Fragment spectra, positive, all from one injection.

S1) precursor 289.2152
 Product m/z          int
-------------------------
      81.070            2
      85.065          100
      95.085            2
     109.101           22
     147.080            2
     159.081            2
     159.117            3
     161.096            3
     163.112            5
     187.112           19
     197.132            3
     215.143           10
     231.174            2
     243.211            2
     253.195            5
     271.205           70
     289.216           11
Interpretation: Ion formula C19H29O2+; adduct and structure open. (p = 1.00). It comes off at 11.1 min.

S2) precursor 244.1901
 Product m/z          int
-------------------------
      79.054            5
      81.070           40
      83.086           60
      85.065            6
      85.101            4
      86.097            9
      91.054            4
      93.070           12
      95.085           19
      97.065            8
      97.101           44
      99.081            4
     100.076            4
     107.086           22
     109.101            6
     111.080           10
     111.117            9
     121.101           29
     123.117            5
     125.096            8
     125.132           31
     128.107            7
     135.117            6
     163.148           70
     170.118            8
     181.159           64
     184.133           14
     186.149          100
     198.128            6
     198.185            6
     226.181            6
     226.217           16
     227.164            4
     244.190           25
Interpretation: Peaks explained: 186.149 C10H20NO2+, 163.148 C12H19+. Ion formula C13H26NO3+; adduct and structure open. (p = 1.00). It comes off at 10.0 min.

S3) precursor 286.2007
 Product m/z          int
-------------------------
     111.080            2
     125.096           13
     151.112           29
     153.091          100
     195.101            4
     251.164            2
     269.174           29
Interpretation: Fragments: 269.174 C15H25O4+, 153.091 C9H13O2+, 151.112 C10H15O+. Ion formula C15H28NO4+; adduct and structure open. (p = 1.00). It comes off at 10.3 min.

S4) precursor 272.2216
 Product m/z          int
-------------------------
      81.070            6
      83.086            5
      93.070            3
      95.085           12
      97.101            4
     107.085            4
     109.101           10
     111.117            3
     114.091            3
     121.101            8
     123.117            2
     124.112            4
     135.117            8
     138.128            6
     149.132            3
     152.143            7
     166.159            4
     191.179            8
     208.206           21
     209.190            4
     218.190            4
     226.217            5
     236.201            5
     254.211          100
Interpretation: Main product ions: 254.211 C15H28NO2+, 208.206 C14H26N+, 95.085 C7H11+. Ion C15H30NO3+, likely [M+H]+ of C15H29NO3; structure open. (p = 0.98). It comes off at 10.1 min.
Candidates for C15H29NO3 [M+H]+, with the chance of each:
15-amino-15-oxopentadecanoic acid, NC(=O)CCCCCCCCCCCCCC(=O)O (in silico) (0.16)
not listed (0.84)

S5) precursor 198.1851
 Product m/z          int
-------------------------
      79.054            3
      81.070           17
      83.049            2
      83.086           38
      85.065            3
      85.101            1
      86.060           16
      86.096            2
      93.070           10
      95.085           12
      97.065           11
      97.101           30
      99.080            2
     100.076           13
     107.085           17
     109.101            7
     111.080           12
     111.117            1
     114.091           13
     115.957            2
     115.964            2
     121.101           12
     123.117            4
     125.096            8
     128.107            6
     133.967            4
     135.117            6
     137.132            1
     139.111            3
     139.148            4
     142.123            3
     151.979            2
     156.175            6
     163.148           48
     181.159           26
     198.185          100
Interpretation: Peaks explained: 181.159 C12H21O+, 163.148 C12H19+, 107.085 C8H11+, 97.101 C7H13+, 83.086 C6H11+, 81.070 C6H9+. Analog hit: 3-hydroxylauric acid | CCCCCCCCCC(O)CC(=O)O | [M+H-H2O]+ | delta -0.9840 | +HN -O. 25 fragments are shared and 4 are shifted. That gives C12H24NO+. Likely change: O replaced by NH (such as acid to amide). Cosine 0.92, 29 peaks. It comes off at 10.9 min.

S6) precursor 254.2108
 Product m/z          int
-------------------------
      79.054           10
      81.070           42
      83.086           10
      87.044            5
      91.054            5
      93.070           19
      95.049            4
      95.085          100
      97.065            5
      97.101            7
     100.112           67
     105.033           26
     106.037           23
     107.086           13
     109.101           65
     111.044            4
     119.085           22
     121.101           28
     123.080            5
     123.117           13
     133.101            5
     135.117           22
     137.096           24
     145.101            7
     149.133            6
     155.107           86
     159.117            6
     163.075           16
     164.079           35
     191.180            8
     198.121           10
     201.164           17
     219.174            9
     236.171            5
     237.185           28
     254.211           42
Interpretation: Fragment formulas: 237.185 C15H25O2+, 155.107 C9H15O2+, 121.101 C9H13+, 109.101 C8H13+, 95.085 C7H11+, 81.070 C6H9+. Ion formula C15H28NO2+; adduct and structure open. (p = 1.00). It comes off at 10.5 min.

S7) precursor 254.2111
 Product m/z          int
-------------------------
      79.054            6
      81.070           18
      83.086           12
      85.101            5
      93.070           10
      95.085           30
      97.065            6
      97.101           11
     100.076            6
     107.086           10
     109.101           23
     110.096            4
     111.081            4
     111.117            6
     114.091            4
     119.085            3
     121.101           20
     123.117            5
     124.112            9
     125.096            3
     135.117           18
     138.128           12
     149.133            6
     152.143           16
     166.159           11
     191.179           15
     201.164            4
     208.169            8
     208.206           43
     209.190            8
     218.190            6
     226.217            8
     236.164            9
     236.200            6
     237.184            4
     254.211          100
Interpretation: Fragments: 208.206 C14H26N+, 95.085 C7H11+. Ion formula C15H28NO2+; adduct and structure open. (p = 0.99). It comes off at 10.1 min.

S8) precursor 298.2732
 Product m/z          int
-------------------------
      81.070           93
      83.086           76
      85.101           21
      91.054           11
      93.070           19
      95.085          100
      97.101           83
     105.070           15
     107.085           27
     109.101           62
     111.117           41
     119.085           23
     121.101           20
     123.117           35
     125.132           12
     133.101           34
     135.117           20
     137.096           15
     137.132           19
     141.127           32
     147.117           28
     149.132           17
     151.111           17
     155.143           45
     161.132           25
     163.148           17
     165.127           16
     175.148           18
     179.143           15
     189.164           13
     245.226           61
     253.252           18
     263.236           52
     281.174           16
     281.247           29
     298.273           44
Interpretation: Fragment formulas: 95.085 C7H11+, 81.070 C6H9+. Ion formula C18H36NO2+; adduct and structure open. Likely class: Fatty Acyls. (p = 1.00). It comes off at 10.6 min.

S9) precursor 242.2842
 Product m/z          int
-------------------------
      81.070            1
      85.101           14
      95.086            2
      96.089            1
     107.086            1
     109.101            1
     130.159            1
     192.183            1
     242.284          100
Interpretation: Peaks explained: 130.159 C8H20N+, 85.101 C6H13+. Ion formula C16H36N+; adduct and structure open. Likely class: Organonitrogen compounds. (p = 1.00). It comes off at 10.9 min.

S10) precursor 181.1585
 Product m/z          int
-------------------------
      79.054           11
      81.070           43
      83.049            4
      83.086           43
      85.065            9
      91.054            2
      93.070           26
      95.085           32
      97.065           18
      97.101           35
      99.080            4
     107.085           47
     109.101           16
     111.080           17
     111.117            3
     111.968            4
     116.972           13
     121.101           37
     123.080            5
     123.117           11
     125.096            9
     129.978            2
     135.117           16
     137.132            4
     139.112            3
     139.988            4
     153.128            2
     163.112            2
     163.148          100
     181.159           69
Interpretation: Fragments: 163.148 C12H19+, 107.085 C8H11+, 83.086 C6H11+. Ion formula C12H21O+; adduct and structure open. (p = 1.00). It comes off at 10.4 min.

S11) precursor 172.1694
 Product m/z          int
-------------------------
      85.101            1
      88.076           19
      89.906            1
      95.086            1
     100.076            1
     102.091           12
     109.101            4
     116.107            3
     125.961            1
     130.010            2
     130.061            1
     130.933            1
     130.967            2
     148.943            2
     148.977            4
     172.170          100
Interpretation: Fragments: 102.091 C5H12NO+, 88.076 C4H10NO+. Ion C10H22NO+, likely [M+H]+ of C10H21NO; structure open. (p = 0.97). It comes off at 10.5 min.
Candidates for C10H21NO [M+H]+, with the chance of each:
Decanamide, CCCCCCCCCC(N)=O (0.12)
N,N-Dimethyloctanamide, CCCCCCCC(=O)N(C)C (0.07)
not listed (0.81)

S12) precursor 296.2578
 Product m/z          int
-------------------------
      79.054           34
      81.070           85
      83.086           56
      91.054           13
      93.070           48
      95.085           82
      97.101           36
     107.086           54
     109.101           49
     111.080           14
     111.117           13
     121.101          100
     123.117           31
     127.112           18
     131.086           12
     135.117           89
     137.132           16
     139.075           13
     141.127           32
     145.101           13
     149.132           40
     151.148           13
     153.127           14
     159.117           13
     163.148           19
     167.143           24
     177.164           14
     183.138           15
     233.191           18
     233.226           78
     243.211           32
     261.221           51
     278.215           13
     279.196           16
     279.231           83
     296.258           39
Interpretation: Fragment formulas: 279.231 C18H31O2+, 233.226 C17H29+, 135.117 C10H15+, 121.101 C9H13+, 95.085 C7H11+, 81.070 C6H9+. Ion formula C18H34NO2+; adduct and structure open. (p = 0.99). It comes off at 10.7 min.

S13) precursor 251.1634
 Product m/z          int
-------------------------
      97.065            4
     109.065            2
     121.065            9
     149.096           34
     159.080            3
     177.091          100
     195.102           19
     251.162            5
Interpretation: Main product ions: 195.102 C11H15O3+, 177.091 C11H13O2+, 149.096 C10H13O+, 121.065 C8H9O+, 97.065 C6H9O+. Ion formula C15H23O3+; adduct and structure open. (p = 1.00). It comes off at 10.0 min.

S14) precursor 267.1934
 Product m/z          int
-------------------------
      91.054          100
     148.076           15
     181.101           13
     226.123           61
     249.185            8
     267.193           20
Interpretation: Fragment formulas: 249.185 C16H25O2+, 91.054 C7H7+. Ion formula C16H27O3+; adduct and structure open. (p = 1.00). It comes off at 10.2 min.

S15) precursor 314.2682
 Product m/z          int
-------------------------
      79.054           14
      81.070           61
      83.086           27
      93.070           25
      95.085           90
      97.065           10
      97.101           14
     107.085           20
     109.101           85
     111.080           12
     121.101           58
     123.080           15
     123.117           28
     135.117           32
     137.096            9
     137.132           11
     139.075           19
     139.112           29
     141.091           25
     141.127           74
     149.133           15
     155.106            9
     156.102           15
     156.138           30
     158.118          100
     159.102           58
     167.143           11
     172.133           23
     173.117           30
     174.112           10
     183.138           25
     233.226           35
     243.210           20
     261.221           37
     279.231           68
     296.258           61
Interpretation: Ion formula C18H36NO3+; adduct and structure open. Likely class: Fatty Acyls. (p = 0.99). It comes off at 10.6 min.

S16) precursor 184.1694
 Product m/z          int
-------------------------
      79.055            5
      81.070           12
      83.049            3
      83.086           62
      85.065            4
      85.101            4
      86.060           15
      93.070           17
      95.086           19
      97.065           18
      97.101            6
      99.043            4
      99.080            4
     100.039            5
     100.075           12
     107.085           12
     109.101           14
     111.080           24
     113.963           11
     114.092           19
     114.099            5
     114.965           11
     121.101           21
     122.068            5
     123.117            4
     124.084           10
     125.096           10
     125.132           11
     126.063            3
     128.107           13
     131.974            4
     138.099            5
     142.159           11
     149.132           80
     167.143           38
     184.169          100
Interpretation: Fragment formulas: 167.143 C11H19O+, 149.132 C11H17+, 83.086 C6H11+. Ion formula C11H22NO+; adduct and structure open. (p = 1.00). It comes off at 10.3 min.
Candidates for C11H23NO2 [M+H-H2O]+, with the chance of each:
3-hydroxyundecanamide, CCCCCCCCC(O)CC(N)=O (0.05)
not listed (0.95)

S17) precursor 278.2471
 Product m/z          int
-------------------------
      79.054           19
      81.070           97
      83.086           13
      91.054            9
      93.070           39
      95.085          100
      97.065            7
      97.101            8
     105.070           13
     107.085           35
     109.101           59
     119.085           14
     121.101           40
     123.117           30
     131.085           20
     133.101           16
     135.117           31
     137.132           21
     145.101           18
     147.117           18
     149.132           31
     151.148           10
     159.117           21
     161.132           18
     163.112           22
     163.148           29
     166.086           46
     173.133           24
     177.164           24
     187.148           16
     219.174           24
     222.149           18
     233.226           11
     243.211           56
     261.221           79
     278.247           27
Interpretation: Main product ions: 95.085 C7H11+, 81.070 C6H9+. Ion formula C18H32NO+; adduct and structure open. (p = 0.96). It comes off at 11.0 min.

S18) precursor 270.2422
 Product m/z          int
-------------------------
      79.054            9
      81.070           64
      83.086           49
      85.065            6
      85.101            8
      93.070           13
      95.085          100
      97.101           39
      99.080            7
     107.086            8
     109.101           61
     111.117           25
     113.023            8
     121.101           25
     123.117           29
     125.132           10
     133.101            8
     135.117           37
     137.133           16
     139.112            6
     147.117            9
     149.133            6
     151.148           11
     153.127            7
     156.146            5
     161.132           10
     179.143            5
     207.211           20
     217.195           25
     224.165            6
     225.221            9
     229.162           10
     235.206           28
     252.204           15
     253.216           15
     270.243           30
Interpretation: Ion formula C16H32NO2+; adduct and structure open. (p = 0.99). It comes off at 10.9 min.
